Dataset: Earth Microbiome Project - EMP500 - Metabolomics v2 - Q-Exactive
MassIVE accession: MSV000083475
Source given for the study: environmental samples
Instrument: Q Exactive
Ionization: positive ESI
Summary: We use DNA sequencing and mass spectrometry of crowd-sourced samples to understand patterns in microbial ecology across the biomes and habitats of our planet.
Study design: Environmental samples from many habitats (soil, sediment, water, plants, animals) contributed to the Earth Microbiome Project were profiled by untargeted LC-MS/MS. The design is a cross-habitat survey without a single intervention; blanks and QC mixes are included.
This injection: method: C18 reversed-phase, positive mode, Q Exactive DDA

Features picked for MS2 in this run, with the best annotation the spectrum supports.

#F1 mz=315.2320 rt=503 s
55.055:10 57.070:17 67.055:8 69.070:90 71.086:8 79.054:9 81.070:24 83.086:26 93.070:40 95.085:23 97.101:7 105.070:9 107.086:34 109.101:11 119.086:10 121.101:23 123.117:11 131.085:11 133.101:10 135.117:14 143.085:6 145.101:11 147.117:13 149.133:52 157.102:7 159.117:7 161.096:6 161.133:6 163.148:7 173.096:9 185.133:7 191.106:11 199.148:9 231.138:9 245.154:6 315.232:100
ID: Ion formula C21H31O2+; adduct and structure open.
Annotated peaks: m/z 55.055 C4H7+ | m/z 57.070 C4H9+ | m/z 67.055 C5H7+ | m/z 69.070 C5H9+ | m/z 71.086 C5H11+ | m/z 79.054 C6H7+ | m/z 81.070 C6H9+ | m/z 83.086 C6H11+ | m/z 93.070 C7H9+ | m/z 95.085 C7H11+ | m/z 97.101 C7H13+ | m/z 105.070 C8H9+ | m/z 107.086 C8H11+ | m/z 109.101 C8H13+ | m/z 119.086 C9H11+ | m/z 131.085 C10H11+ | m/z 143.085 C11H11+ | m/z 145.101 C11H13+ | m/z 149.133 C11H17+ | m/z 157.102 C12H13+ | m/z 159.117 C12H15+ | m/z 161.096 C11H13O+ | m/z 161.133 C12H17+ | m/z 163.148 C12H19+ | m/z 173.096 C12H13O+ | m/z 185.133 C14H17+ | m/z 191.106 C12H15O2+ | m/z 199.148 C15H19+ | m/z 231.138 C15H19O2+ (C6H12 lost) | m/z 245.154 C16H21O2+ (C5H10 lost) | m/z 315.232 C21H31O2+ precursor

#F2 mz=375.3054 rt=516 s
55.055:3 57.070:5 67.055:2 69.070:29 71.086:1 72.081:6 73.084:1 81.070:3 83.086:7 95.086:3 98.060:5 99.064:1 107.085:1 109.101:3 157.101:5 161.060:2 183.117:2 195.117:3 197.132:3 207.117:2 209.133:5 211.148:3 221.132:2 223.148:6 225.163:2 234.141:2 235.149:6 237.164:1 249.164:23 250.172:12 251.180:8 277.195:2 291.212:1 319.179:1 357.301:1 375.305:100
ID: Ion formula C28H39+; adduct and structure open.
Annotated peaks: m/z 55.055 C4H7+ | m/z 57.070 C4H9+ | m/z 67.055 C5H7+ | m/z 69.070 C5H9+ | m/z 81.070 C6H9+ | m/z 83.086 C6H11+ | m/z 95.086 C7H11+ | m/z 107.085 C8H11+ | m/z 109.101 C8H13+ | m/z 157.101 C12H13+ | m/z 183.117 C14H15+ | m/z 195.117 C15H15+ | m/z 197.132 C15H17+ | m/z 207.117 C16H15+ | m/z 209.133 C16H17+ | m/z 211.148 C16H19+ | m/z 221.132 C17H17+ | m/z 223.148 C17H19+ | m/z 225.163 C17H21+ | m/z 235.149 C18H19+ | m/z 249.164 C19H21+ | m/z 250.172 C19H22+• | m/z 251.180 C19H23+ | m/z 277.195 C21H25+ (C7H14 lost) | m/z 375.305 C28H39+ precursor

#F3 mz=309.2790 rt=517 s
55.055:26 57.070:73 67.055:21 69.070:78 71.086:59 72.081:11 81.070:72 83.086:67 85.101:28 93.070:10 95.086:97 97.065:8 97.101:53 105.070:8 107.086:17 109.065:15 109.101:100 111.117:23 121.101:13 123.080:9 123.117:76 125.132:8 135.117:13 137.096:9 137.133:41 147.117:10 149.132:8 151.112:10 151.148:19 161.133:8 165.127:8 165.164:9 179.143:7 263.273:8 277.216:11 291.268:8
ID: Ion formula C20H37O2+; adduct and structure open.
Annotated peaks: m/z 55.055 C4H7+ | m/z 57.070 C4H9+ | m/z 67.055 C5H7+ | m/z 69.070 C5H9+ | m/z 71.086 C5H11+ | m/z 81.070 C6H9+ | m/z 83.086 C6H11+ | m/z 85.101 C6H13+ | m/z 93.070 C7H9+ | m/z 95.086 C7H11+ | m/z 97.065 C6H9O+ | m/z 97.101 C7H13+ | m/z 105.070 C8H9+ | m/z 107.086 C8H11+ | m/z 109.065 C7H9O+ | m/z 109.101 C8H13+ | m/z 111.117 C8H15+ | m/z 123.080 C8H11O+ | m/z 125.132 C9H17+ | m/z 137.096 C9H13O+ | m/z 137.133 C10H17+ | m/z 149.132 C11H17+ | m/z 151.112 C10H15O+ | m/z 151.148 C11H19+ | m/z 161.133 C12H17+ | m/z 165.127 C11H17O+ | m/z 165.164 C12H21+ | m/z 179.143 C12H19O+ | m/z 263.273 C19H35+ (CH2O2 lost) | m/z 291.268 C20H35O+ (H2O lost)

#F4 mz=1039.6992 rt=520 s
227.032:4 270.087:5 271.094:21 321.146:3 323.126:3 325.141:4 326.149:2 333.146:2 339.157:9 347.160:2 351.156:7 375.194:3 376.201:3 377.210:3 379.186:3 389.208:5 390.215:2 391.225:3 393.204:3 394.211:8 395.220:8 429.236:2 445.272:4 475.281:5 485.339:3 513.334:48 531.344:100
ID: Unassigned.

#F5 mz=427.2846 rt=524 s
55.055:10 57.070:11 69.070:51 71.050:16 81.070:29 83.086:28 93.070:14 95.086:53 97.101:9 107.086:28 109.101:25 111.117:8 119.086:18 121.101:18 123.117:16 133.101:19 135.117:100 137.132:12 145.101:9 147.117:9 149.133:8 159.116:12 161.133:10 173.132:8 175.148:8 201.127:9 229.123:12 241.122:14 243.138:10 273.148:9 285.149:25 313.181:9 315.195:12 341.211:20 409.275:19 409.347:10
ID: Best ion formula, uncertain: C27H39O4+.
Annotated peaks: m/z 55.055 C4H7+ | m/z 57.070 C4H9+ | m/z 69.070 C5H9+ | m/z 71.050 C4H7O+ | m/z 81.070 C6H9+ | m/z 83.086 C6H11+ | m/z 93.070 C7H9+ | m/z 95.086 C7H11+ | m/z 97.101 C7H13+ | m/z 107.086 C8H11+ | m/z 109.101 C8H13+ | m/z 111.117 C8H15+ | m/z 119.086 C9H11+ | m/z 137.132 C10H17+ | m/z 145.101 C11H13+ | m/z 149.133 C11H17+ | m/z 159.116 C12H15+ | m/z 161.133 C12H17+ | m/z 173.132 C13H17+ | m/z 175.148 C13H19+ | m/z 201.127 C14H17O+ | m/z 229.123 C15H17O2+ | m/z 241.122 C16H17O2+ | m/z 243.138 C16H19O2+ | m/z 273.148 C17H21O3+ | m/z 285.149 C18H21O3+ | m/z 313.181 C20H25O3+ | m/z 315.195 C20H27O3+ | m/z 341.211 C22H29O3+ (C5H10O lost) | m/z 409.275 C27H37O3+ (H2O lost)

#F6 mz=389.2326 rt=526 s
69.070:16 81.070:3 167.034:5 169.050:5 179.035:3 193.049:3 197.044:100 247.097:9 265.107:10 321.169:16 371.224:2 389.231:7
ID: Ion formula C23H33O5+; adduct and structure open.
Annotated peaks: m/z 69.070 C5H9+ | m/z 167.034 C8H7O4+ | m/z 169.050 C8H9O4+ | m/z 197.044 C9H9O5+ | m/z 247.097 C14H15O4+ | m/z 265.107 C14H17O5+ | m/z 321.169 C18H25O5+ (C5H8 lost) | m/z 389.231 C23H33O5+ precursor

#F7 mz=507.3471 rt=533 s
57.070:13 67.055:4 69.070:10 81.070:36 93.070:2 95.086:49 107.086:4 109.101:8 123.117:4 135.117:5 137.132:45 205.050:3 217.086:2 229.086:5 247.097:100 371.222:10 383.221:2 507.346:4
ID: Best ion formula, uncertain: C33H47O4+.
Annotated peaks: m/z 57.070 C4H9+ | m/z 67.055 C5H7+ | m/z 69.070 C5H9+ | m/z 81.070 C6H9+ | m/z 95.086 C7H11+ | m/z 107.086 C8H11+ | m/z 109.101 C8H13+ | m/z 137.132 C10H17+ | m/z 229.086 C14H13O3+ | m/z 247.097 C14H15O4+ | m/z 371.222 C23H31O4+ | m/z 507.346 C33H47O4+ precursor

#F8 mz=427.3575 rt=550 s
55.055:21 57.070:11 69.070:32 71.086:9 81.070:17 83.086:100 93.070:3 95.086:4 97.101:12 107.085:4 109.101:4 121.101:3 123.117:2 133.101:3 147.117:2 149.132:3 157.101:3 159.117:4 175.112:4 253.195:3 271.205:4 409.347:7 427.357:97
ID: C29H47O2+; most likely C29H46O2 as [M+H]+. No structure assigned. Likely class: Steroids and steroid derivatives.
Structure candidates for C29H46O2 [M+H]+, most likely first: 6-Hydroxystigmasta-4,22-dien-3-one, CCC(C=CC(C)C1CCC2C3CC(O)C4=CC(=O)CCC4(C)C3CCC12C)C(C)C, p=0.10 | 7-Oxostigmasterol, CCC(C=CC(C)C1CCC2C3C(=O)C=C4CC(O)CCC4(C)C3CCC12C)C(C)C, p=0.10 | CCC(C=CC(C)C1CCC2C3CC(=O)C4CC5OC5CC4(C)C3CCC12C)C(C)C, p=0.07 | CCC(C=CC(C)C1CCC2C3CC=C4CC(O)CC(=O)C4(C)C3CCC12C)C(C)C, p=0.04 | other, p=0.69
Annotated peaks: m/z 55.055 C4H7+ | m/z 57.070 C4H9+ | m/z 69.070 C5H9+ | m/z 71.086 C5H11+ | m/z 81.070 C6H9+ | m/z 83.086 C6H11+ | m/z 95.086 C7H11+ | m/z 97.101 C7H13+ | m/z 107.085 C8H11+ | m/z 109.101 C8H13+ | m/z 409.347 C29H45O+ (H2O lost) | m/z 427.357 C29H47O2+ precursor

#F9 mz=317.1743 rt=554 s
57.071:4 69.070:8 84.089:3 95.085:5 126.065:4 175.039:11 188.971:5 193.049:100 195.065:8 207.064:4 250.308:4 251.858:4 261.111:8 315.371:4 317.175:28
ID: Ion formula C19H25O4+; adduct and structure open.
Annotated peaks: m/z 69.070 C5H9+ | m/z 95.085 C7H11+ | m/z 175.039 C10H7O3+ | m/z 193.049 C10H9O4+ | m/z 195.065 C10H11O4+ | m/z 317.175 C19H25O4+ precursor
